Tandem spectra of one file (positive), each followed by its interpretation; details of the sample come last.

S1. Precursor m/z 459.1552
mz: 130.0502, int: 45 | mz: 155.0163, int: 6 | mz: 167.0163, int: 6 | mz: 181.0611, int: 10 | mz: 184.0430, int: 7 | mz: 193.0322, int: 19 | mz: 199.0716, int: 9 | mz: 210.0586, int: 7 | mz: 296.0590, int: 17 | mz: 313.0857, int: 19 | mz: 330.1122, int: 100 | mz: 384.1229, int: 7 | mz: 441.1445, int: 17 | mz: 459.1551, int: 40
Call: C18H27N4O8S+; most likely C18H26N4O8S as [M+H]+. No structure assigned. Class: Carboxylic acids and derivatives. Elutes at 71 s.
Peak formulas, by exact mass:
130.0502 C5H8NO3+
155.0163 C7H7O2S+
167.0163 C8H7O2S+
181.0611 C8H9N2O3+
184.0430 C8H10NO2S+
193.0322 C10H9O2S+
199.0716 C8H11N2O4+
210.0586 C10H12NO2S+
296.0590 C13H14NO5S+ (loss of C5H13N3O3)
313.0857 C13H17N2O5S+ (loss of C5H10N2O3)
330.1122 C13H20N3O5S+ (loss of C5H7NO3)
384.1229 C16H22N3O6S+ (loss of C2H5NO2)
441.1445 C18H25N4O7S+ (loss of H2O)
459.1551 C18H27N4O8S+ (precursor)

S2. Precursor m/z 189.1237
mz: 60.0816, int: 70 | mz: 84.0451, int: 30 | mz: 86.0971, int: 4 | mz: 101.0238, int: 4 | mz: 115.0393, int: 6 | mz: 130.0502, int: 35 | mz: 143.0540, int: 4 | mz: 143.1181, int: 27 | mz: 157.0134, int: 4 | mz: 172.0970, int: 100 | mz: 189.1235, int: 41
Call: C8H17N2O3+; most likely C8H16N2O3 as [M+H]+. No structure assigned. Class: Carboxylic acids and derivatives. Elutes at 71 s.
Peak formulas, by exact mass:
60.0816 C3H10N+ (loss of C5H7NO3)
84.0451 C4H6NO+ (loss of C4H11NO2)
86.0971 C5H12N+ (loss of C3H5NO3)
115.0393 C5H7O3+ (loss of C3H10N2)
130.0502 C5H8NO3+ (loss of C3H9N)
143.1181 C7H15N2O+ (loss of CH2O2)
172.0970 C8H14NO3+ (loss of NH3)
189.1235 C8H17N2O3+ (precursor)
Candidates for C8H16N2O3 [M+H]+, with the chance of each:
0.21 CC(C)NC(=O)CCC(N)C(=O)O
0.10 2-amino-5-oxo-5-(propylamino)pentanoic acid, CCCNC(=O)CCC(N)C(=O)O
0.69 not listed

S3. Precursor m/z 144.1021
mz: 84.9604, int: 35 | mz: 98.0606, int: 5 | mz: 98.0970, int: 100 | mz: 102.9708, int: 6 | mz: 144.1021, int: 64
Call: The ion is C7H14NO2+. Elutes at 71 s.
Peak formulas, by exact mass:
98.0606 C5H8NO+ (loss of C2H6O)
98.0970 C6H12N+ (loss of CH2O2)
144.1021 C7H14NO2+ (precursor)

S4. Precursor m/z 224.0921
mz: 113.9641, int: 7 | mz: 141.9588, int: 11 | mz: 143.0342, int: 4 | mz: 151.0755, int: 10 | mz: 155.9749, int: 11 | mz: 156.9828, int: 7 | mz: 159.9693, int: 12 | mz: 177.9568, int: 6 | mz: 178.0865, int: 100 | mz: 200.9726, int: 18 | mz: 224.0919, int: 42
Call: C11H14NO4+; most likely C11H13NO4 as [M+H]+. No structure assigned. Elutes at 72 s.
Peak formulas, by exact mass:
143.0342 C6H7O4+ (loss of C5H7N)
151.0755 C9H11O2+ (loss of C2H3NO2)
178.0865 C10H12NO2+ (loss of CH2O2)
224.0919 C11H14NO4+ (precursor)

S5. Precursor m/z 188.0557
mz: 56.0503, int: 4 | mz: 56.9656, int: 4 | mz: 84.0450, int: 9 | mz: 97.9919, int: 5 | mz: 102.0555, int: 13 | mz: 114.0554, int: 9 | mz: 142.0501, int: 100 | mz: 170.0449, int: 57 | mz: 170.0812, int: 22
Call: The ion is C7H10NO5+. Class: Carboxylic acids and derivatives. Elutes at 74 s.
Peak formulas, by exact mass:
56.0503 C3H6N+ (loss of C4H4O5)
84.0450 C4H6NO+ (loss of C3H4O4)
102.0555 C4H8NO2+ (loss of C3H2O3)
114.0554 C5H8NO2+ (loss of C2H2O3)
142.0501 C6H8NO3+ (loss of CH2O2)
170.0449 C7H8NO4+ (loss of H2O)
Candidates, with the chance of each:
0.24 Macpca, O=C(O)CC(=O)NC1(C(=O)O)CC1 as [M+H]+
0.03 CC(O)C(NC(=O)CC(=O)O)C(=O)O as [M+H-H2O]+ (in silico)
0.73 not listed

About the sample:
Sample origin: Piper methysticum
MS platform: Q Exactive
Sample metadata: strain: Issa; material: leaf
Project: Chemotyping of leaf and stem of 5 species of the genus Piper
MassIVE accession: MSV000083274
